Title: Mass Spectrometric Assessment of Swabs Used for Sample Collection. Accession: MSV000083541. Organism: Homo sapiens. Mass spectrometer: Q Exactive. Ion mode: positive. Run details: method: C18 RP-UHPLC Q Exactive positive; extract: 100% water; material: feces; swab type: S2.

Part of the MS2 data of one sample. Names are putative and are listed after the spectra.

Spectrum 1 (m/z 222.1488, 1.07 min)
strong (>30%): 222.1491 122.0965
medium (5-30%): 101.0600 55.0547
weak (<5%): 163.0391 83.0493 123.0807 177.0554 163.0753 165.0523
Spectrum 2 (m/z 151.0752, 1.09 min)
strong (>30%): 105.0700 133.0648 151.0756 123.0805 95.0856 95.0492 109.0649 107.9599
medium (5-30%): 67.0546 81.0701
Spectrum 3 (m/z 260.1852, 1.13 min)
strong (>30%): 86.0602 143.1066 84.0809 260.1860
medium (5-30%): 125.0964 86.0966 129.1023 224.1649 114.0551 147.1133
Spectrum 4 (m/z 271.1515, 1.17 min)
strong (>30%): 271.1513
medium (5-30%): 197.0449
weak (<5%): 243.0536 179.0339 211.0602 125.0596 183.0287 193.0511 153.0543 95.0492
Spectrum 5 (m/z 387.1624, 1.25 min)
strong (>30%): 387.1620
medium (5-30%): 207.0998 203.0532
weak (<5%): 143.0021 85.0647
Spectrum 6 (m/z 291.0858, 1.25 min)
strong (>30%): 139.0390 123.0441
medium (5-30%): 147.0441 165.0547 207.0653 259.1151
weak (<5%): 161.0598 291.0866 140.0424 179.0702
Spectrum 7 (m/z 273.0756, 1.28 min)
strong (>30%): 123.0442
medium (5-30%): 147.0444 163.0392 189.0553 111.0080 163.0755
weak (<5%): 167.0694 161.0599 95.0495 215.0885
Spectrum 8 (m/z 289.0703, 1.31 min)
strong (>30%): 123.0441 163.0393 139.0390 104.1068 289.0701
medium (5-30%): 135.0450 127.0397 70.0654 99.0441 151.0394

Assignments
1 (222.1488): The ion is C13H20NO2+.
Candidates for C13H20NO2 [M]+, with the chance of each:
  Cc1cc(C)[n+](CCCCC(=O)O)c(C)c1 (in silico): 14%
  something else: 86%
2 (151.0752): The ion is C9H11O2+.
3 (260.1852): The ion is C13H26NO4+.
4 (271.1515): No confident match or formula.
5 (387.1624): Fragment formulas: 207.0998 C10H16NaO3+, 203.0532 C6H12NaO6+, 85.0647 C5H9O+. The ion is C16H28NaO9+. (p = 0.93)
6 (291.0858): Level 2: epicatechin | C15H14O6 | [M+H]+ | Oc1cc(O)c2c(c1)OC(c1ccc(O)c(O)c1)C(O)C2 Could also be 3`,4,4`,5,7-Pentahydroxyflavan (Oc1cc(O)c2c(c1)OC(c1ccc(O)c(O)c1)CC2O).
7 (273.0756): Main product ions: 163.0392 C9H7O3+, 147.0444 C9H7O2+, 123.0442 C7H7O2+. The ion is C15H13O5+. (p = 1.00)
8 (289.0703): Main product ions: 163.0393 C9H7O3+, 139.0390 C7H7O3+, 123.0441 C7H7O2+. Ion C15H13O6+, likely [M+H]+ of C15H12O6; structure open. (p = 0.94).
Candidates, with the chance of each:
  O=C1Cc2c(O)cc(O)cc2OC1c1ccc(O)c(O)c1 as [M+H]+: 10%
  Leucocyanidin, Oc1cc(O)c2c(c1)OC(c1ccc(O)c(O)c1)C(O)C2O as [M+H-H2O]+: 6%
  something else: 84%
